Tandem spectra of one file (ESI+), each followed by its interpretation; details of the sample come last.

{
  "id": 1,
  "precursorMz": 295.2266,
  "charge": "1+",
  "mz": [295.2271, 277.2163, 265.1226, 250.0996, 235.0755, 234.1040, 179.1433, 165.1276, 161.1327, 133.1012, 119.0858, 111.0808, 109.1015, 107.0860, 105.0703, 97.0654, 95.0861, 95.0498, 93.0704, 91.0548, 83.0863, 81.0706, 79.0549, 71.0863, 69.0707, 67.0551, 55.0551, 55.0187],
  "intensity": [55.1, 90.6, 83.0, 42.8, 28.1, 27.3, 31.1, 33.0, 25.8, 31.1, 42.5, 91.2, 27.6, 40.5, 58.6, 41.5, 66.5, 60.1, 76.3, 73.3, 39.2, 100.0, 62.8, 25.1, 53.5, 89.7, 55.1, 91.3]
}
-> Composition C18H31O3+; not identified further. CE 27.5.
Peak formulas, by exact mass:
55.0187 = C3H3O+
55.0551 = C4H7+
67.0551 = C5H7+
69.0707 = C5H9+
71.0863 = C5H11+
79.0549 = C6H7+
81.0706 = C6H9+
83.0863 = C6H11+
91.0548 = C7H7+
93.0704 = C7H9+
95.0498 = C6H7O+
95.0861 = C7H11+
97.0654 = C6H9O+
105.0703 = C8H9+
107.0860 = C8H11+
109.1015 = C8H13+
111.0808 = C7H11O+
119.0858 = C9H11+
133.1012 = C10H13+
161.1327 = C12H17+
165.1276 = C11H17O+
179.1433 = C12H19O+
277.2163 = C18H29O2+ (loss of H2O)
295.2271 = C18H31O3+ (precursor)

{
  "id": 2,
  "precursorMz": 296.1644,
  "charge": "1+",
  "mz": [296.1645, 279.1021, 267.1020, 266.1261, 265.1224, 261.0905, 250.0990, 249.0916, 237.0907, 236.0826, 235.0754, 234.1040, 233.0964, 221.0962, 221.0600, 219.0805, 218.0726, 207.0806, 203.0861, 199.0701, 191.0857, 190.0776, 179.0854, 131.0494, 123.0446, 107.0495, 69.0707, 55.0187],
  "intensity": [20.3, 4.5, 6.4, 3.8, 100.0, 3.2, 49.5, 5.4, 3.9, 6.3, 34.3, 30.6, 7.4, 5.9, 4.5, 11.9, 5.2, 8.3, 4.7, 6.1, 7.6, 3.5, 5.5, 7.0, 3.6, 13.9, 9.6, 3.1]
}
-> Composition C19H22NO2+; not identified further. Class: Aporphines. CE 27.5.
Peak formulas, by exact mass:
69.0707 = C5H9+
107.0495 = C7H7O+
131.0494 = C9H7O+
179.0854 = C14H11+
191.0857 = C15H11+
203.0861 = C16H11+ (loss of C3H11NO2)
207.0806 = C15H11O+ (loss of C4H11NO)
219.0805 = C16H11O+ (loss of C3H11NO)
221.0962 = C16H13O+ (loss of C3H9NO)
233.0964 = C17H13O+ (loss of C2H9NO)
234.1040 = C17H14O+•
250.0990 = C17H14O2+•
265.1224 = C18H17O2+ (loss of CH5N)
296.1645 = C19H22NO2+ (precursor)

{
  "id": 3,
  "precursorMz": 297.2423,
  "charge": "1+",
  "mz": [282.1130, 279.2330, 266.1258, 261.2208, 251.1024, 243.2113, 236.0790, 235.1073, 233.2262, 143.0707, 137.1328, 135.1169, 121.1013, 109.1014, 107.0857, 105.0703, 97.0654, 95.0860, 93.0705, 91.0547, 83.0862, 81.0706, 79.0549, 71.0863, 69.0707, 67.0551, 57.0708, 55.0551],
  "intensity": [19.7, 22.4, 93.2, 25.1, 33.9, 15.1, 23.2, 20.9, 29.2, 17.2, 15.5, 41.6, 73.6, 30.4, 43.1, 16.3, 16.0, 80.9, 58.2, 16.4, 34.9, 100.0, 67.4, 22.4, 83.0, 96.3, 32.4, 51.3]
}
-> Composition C18H33O3+; not identified further. CE 27.5.
Peak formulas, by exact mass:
55.0551 = C4H7+
57.0708 = C4H9+
67.0551 = C5H7+
69.0707 = C5H9+
71.0863 = C5H11+
79.0549 = C6H7+
81.0706 = C6H9+
83.0862 = C6H11+
91.0547 = C7H7+
93.0705 = C7H9+
95.0860 = C7H11+
97.0654 = C6H9O+
105.0703 = C8H9+
107.0857 = C8H11+
109.1014 = C8H13+
121.1013 = C9H13+
135.1169 = C10H15+
137.1328 = C10H17+
143.0707 = C7H11O3+
233.2262 = C17H29+ (loss of CH2O2 + H2O)
243.2113 = C18H27+ (loss of 3 H2O)
279.2330 = C18H31O2+ (loss of H2O)

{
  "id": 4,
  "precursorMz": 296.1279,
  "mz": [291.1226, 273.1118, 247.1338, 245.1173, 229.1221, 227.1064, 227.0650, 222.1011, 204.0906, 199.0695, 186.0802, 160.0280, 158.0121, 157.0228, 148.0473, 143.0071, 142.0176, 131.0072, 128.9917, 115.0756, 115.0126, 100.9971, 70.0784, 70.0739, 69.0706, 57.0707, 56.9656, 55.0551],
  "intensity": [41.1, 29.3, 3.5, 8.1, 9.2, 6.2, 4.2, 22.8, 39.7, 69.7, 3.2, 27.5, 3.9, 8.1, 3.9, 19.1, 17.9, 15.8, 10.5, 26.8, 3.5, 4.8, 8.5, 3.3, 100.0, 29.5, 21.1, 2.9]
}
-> Not annotated. CE 27.5.

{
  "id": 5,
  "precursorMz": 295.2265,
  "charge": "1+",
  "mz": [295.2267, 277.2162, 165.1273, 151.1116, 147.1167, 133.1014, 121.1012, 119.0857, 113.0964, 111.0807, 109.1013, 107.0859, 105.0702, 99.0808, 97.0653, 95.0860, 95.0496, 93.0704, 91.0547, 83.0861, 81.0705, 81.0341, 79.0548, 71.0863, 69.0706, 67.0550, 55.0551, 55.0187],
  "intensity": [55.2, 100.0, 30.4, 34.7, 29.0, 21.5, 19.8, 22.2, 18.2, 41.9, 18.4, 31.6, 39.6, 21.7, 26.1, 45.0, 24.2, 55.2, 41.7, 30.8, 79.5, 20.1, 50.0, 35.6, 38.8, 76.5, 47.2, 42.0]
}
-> Composition C18H31O3+; not identified further. CE 27.5.
Peak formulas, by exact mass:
55.0187 = C3H3O+
55.0551 = C4H7+
67.0550 = C5H7+
69.0706 = C5H9+
71.0863 = C5H11+
79.0548 = C6H7+
81.0341 = C5H5O+
81.0705 = C6H9+
83.0861 = C6H11+
91.0547 = C7H7+
93.0704 = C7H9+
95.0496 = C6H7O+
95.0860 = C7H11+
97.0653 = C6H9O+
99.0808 = C6H11O+
105.0702 = C8H9+
107.0859 = C8H11+
109.1013 = C8H13+
111.0807 = C7H11O+
113.0964 = C7H13O+
119.0857 = C9H11+
121.1012 = C9H13+
133.1014 = C10H13+
147.1167 = C11H15+
151.1116 = C10H15O+
165.1273 = C11H17O+
277.2162 = C18H29O2+ (loss of H2O)
295.2267 = C18H31O3+ (precursor)

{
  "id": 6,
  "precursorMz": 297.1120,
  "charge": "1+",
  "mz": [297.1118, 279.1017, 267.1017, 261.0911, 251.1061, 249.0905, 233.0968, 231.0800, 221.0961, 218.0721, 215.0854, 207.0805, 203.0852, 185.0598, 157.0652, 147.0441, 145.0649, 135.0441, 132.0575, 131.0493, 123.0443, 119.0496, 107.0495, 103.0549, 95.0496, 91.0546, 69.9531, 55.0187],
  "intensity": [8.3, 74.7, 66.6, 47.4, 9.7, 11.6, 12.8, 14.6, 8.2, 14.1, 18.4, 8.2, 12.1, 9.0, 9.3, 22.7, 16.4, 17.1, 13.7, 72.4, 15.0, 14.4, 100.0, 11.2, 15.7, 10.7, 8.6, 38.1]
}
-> Composition C18H17O4+; not identified further. CE 27.5.
Peak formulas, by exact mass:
55.0187 = C3H3O+
91.0546 = C7H7+
95.0496 = C6H7O+
103.0549 = C8H7+
107.0495 = C7H7O+
119.0496 = C8H7O+
123.0443 = C7H7O2+
131.0493 = C9H7O+
132.0575 = C9H8O+•
135.0441 = C8H7O2+
145.0649 = C10H9O+
147.0441 = C9H7O2+
157.0652 = C11H9O+
185.0598 = C12H9O2+
203.0852 = C16H11+ (loss of C2H6O4)
207.0805 = C15H11O+ (loss of C3H6O3)
215.0854 = C17H11+ (loss of CH6O4)
221.0961 = C16H13O+ (loss of C2H4O3)
233.0968 = C17H13O+ (loss of CH2O2 + H2O)
261.0911 = C18H13O2+ (loss of 2 H2O)
267.1017 = C17H15O3+ (loss of CH2O)
279.1017 = C18H15O3+ (loss of H2O)
297.1118 = C18H17O4+ (precursor)

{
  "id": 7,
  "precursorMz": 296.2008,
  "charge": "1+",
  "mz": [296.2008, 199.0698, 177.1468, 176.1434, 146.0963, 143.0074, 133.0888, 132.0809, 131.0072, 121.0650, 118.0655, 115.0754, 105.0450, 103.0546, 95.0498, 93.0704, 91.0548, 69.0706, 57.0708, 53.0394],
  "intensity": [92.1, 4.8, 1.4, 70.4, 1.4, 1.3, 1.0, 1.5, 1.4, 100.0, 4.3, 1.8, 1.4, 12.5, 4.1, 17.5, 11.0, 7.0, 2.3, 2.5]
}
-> Composition C20H26NO+; not identified further. CE 27.5.
Peak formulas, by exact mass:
69.0706 = C5H9+
91.0548 = C7H7+
93.0704 = C7H9+
95.0498 = C6H7O+
103.0546 = C8H7+
118.0655 = C8H8N+
121.0650 = C8H9O+
176.1434 = C12H18N+
296.2008 = C20H26NO+ (precursor)

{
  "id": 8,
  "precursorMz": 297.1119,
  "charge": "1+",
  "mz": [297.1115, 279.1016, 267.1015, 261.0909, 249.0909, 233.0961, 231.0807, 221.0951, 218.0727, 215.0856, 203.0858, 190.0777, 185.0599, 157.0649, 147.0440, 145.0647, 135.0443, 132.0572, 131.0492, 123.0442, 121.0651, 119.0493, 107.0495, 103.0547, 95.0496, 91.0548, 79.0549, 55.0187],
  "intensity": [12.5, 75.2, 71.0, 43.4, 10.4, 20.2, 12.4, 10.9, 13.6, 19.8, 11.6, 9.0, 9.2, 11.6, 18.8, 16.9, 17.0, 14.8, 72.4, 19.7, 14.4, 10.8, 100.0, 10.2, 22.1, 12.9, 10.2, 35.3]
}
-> Composition C18H17O4+; not identified further. CE 27.5.
Peak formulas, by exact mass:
55.0187 = C3H3O+
79.0549 = C6H7+
91.0548 = C7H7+
95.0496 = C6H7O+
103.0547 = C8H7+
107.0495 = C7H7O+
119.0493 = C8H7O+
121.0651 = C8H9O+
123.0442 = C7H7O2+
131.0492 = C9H7O+
132.0572 = C9H8O+•
135.0443 = C8H7O2+
145.0647 = C10H9O+
147.0440 = C9H7O2+
157.0649 = C11H9O+
185.0599 = C12H9O2+
203.0858 = C16H11+ (loss of C2H6O4)
215.0856 = C17H11+ (loss of CH6O4)
218.0727 = C16H10O+•
231.0807 = C17H11O+ (loss of CH6O3)
233.0961 = C17H13O+ (loss of CH2O2 + H2O)
249.0909 = C17H13O2+ (loss of CH4O2)
261.0909 = C18H13O2+ (loss of 2 H2O)
267.1015 = C17H15O3+ (loss of CH2O)
279.1016 = C18H15O3+ (loss of H2O)
297.1115 = C18H17O4+ (precursor)

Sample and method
Organism listed for the study: Cucurbita moschata
Instrument: Q Exactive
Study: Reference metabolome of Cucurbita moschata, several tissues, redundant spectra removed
